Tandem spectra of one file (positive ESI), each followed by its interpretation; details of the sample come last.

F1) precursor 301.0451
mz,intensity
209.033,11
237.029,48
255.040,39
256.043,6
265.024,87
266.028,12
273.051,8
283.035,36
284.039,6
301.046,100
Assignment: C14H9N2O6+; most likely C14H8N2O6 as [M+H]+. No structure assigned. RT = 3.9 min.
Ranked candidates for C14H8N2O6 [M+H]+: Cinnabarinic acid, Nc1c(C(=O)O)c2nc3c(C(=O)O)cccc3oc-2cc1=O, p=0.30; 4,9-dihydroxyphenazine-1,6-dicarboxylic acid, O=C(O)c1ccc(O)c2nc3c(C(=O)O)ccc(O)c3nc12, p=0.15; O=C(O)c1c[nH]c2c3c(ccc2c1=O)C(=O)C(C(=O)O)C=N3, p=0.09; 1,4-dihydroxyphenazine-2,3-dicarboxylic acid, O=C(O)c1c(C(=O)O)c(O)c2nc3ccccc3nc2c1O, p=0.07; O=C(O)c1c[nH]c2c(ccc3[nH]cc(C(=O)O)c(=O)c32)c1=O, p=0.06; something else, p=0.33
Peak formulas, by exact mass: 301.046 precursor; 273.051 C13H9N2O5+ loss of CO; 255.040 C13H7N2O4+ loss of CH2O2

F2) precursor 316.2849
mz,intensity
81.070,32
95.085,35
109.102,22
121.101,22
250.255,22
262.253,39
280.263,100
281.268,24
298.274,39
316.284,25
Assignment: The ion is C18H38NO3+. RT = 4.3 min.
Peak formulas, by exact mass: 316.284 precursor; 298.274 C18H36NO2+ loss of H2O; 280.263 C18H34NO+ loss of 2 H2O; 262.253 C18H32N+ loss of 3 H2O; 121.101 C9H13+ loss of C9H25NO3; 95.085 C7H11+; 81.070 C6H9+

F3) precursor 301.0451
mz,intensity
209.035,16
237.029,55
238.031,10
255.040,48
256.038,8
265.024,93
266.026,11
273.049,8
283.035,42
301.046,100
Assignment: C14H9N2O6+; most likely C14H8N2O6 as [M+H]+. No structure assigned. RT = 4.6 min.
Ranked candidates for C14H8N2O6 [M+H]+: Cinnabarinic acid, Nc1c(C(=O)O)c2nc3c(C(=O)O)cccc3oc-2cc1=O, p=0.30; 4,9-dihydroxyphenazine-1,6-dicarboxylic acid, O=C(O)c1ccc(O)c2nc3c(C(=O)O)ccc(O)c3nc12, p=0.15; O=C(O)c1c[nH]c2c3c(ccc2c1=O)C(=O)C(C(=O)O)C=N3, p=0.09; 1,4-dihydroxyphenazine-2,3-dicarboxylic acid, O=C(O)c1c(C(=O)O)c(O)c2nc3ccccc3nc2c1O, p=0.07; O=C(O)c1c[nH]c2c(ccc3[nH]cc(C(=O)O)c(=O)c32)c1=O, p=0.06; something else, p=0.33
Peak formulas, by exact mass: 301.046 precursor; 273.049 C13H9N2O5+ loss of CO; 255.040 C13H7N2O4+ loss of CH2O2

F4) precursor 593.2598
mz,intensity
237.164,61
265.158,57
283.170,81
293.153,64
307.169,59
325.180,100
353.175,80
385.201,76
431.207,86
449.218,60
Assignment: C30H41O12+; most likely C30H40O12 as [M+H]+. No structure assigned. RT = 4.4 min.
Ranked candidates for C30H40O12 [M+H]+: Esulatin B, C=C1C(OC(C)=O)CC(=O)C(C)(C)C=CC(C)C(=O)C2(OC(C)=O)CC(C)(OC(C)=O)C(OC(C)=O)C2C1OC(C)=O, p=0.11; something else, p=0.89
Peak formulas, by exact mass: 385.201 C23H29O5+; 353.175 C22H25O4+; 325.180 C21H25O3+; 307.169 C21H23O2+; 293.153 C20H21O2+; 283.170 C19H23O2+; 265.158 C19H21O+; 237.164 C18H21+

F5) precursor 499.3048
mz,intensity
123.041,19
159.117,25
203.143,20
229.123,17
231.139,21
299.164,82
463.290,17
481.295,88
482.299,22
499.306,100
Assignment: The ion is C30H43O6+. RT = 3.9 min.
Peak formulas, by exact mass: 499.306 precursor; 481.295 C30H41O5+ loss of H2O; 299.164 C19H23O3+; 203.143 C14H19O+; 159.117 C12H15+

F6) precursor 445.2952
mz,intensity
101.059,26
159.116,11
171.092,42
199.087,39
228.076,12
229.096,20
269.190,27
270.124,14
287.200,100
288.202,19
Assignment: The ion is C27H41O5+. Class: Steroids and steroid derivatives. RT = 3.7 min.
Peak formulas, by exact mass: 287.200 C19H27O2+ loss of C8H14O3; 270.124 C17H18O3+•; 269.190 C19H25O+ loss of C8H16O4; 159.116 C12H15+; 101.059 C5H9O2+

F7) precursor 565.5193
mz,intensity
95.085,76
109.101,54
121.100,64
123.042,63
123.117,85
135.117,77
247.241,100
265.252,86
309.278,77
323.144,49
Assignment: The ion is C36H69O4+. RT = 6.3 min.
Peak formulas, by exact mass: 309.278 C20H37O2+; 265.252 C18H33O+; 247.241 C18H31+; 135.117 C10H15+; 123.117 C9H15+; 109.101 C8H13+; 95.085 C7H11+

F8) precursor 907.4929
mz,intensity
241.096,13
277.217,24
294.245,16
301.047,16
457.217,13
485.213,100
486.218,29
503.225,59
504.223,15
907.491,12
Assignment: C46H67N8O11+; most likely C46H66N8O11 as [M+H]+. No structure assigned. Class: Peptidomimetics. RT = 4.6 min.
Ranked candidates for C46H66N8O11 [M+H]+: Aselacin C, CCCCCC=CC=CC(=O)CCCCCCCC(=O)NC(CCC(N)=O)C(=O)NC1C(=O)NCCC(=O)NC(Cc2c[nH]c3ccccc23)C(=O)NC(CO)C(=O)NCC(=O)OC1C, p=0.62; something else, p=0.38
Peak formulas, by exact mass: 907.491 precursor; 277.217 C18H29O2+; 241.096 C14H13N2O2+

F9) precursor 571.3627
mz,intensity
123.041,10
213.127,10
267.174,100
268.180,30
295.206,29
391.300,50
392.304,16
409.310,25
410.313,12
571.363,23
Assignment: The ion is C34H51O7+. Class: Steroids and steroid derivatives. RT = 4.8 min.
Peak formulas, by exact mass: 571.363 precursor; 409.310 C28H41O2+ loss of C6H10O5; 391.300 C28H39O+ loss of C6H12O6; 295.206 C21H27O+; 267.174 C19H23O+; 213.127 C15H17O+

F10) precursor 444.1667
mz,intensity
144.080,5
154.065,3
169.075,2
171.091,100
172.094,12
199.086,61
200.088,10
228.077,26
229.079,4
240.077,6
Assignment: C24H22N5O4+; most likely C24H21N5O4 as [M+H]+. No structure assigned. Class: Diazanaphthalenes. RT = 3.8 min.
Ranked candidates for C24H21N5O4 [M+H]+: BRD-K35234321-001-01-9, CC1C(=O)N2c3ccccc3C3(O)CC4C(=O)NC(C)(c5nc6ccccc6c(=O)n54)N1C23, p=0.30; CC1NC2N(C1=O)c1ccccc1C21CC2c3nc4ccccc4c(=O)n3C(O1)C(=O)N2C, p=0.04; Fumiquinazoline, CC1NC2N(C1=O)c1ccccc1C21CC2C(=O)NC(C)(O1)c1nc3ccccc3c(=O)n12, p=0.03; something else, p=0.63
Peak formulas, by exact mass: 228.077 C12H10N3O2+; 199.086 C12H11N2O+; 171.091 C11H11N2+; 144.080 C10H10N+

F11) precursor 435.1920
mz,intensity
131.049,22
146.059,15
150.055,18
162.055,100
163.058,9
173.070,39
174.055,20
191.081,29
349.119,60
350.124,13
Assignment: The ion is C25H27N2O5+. Class: Carboxylic acids and derivatives. RT = 4.3 min.
Peak formulas, by exact mass: 191.081 C10H11N2O2+; 174.055 C10H8NO2+; 173.070 C10H9N2O+; 162.055 C9H8NO2+; 150.055 C8H8NO2+; 131.049 C9H7O+

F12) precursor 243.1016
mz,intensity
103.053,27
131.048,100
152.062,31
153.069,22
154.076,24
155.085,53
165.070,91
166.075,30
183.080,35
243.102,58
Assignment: C15H15O3+; most likely C15H14O3 as [M+H]+. No structure assigned. Class: Kavalactones. RT = 4.4 min.
Ranked candidates for C15H14O3 [M+H]+: Penstyrylpyrone, COc1cc(C=Cc2ccccc2)oc(=O)c1C, p=0.48; 5-methoxy-7-[(E)-2-phenylethenyl]-3H-oxepin-2-one, COC1=CCC(=O)OC(C=Cc2ccccc2)=C1, p=0.05; something else, p=0.47
Peak formulas, by exact mass: 243.102 precursor; 183.080 C13H11O+ loss of C2H4O2; 165.070 C13H9+ loss of C2H6O3; 155.085 C12H11+ loss of C3H4O3; 153.069 C12H9+ loss of C3H6O3; 152.062 C12H8+•; 131.048 C9H7O+ loss of C6H8O2; 103.053 C8H7+ loss of C7H8O3

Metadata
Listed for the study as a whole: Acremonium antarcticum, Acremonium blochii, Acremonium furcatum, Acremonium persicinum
MS platform: impact HD
Preparation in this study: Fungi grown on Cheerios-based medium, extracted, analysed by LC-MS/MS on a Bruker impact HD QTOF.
Medium: Cheerios-based medium
Method: LC-MS/MS, Bruker impact HD
Study: Metabolomic fungi samples grown on a Cheerios-based medium
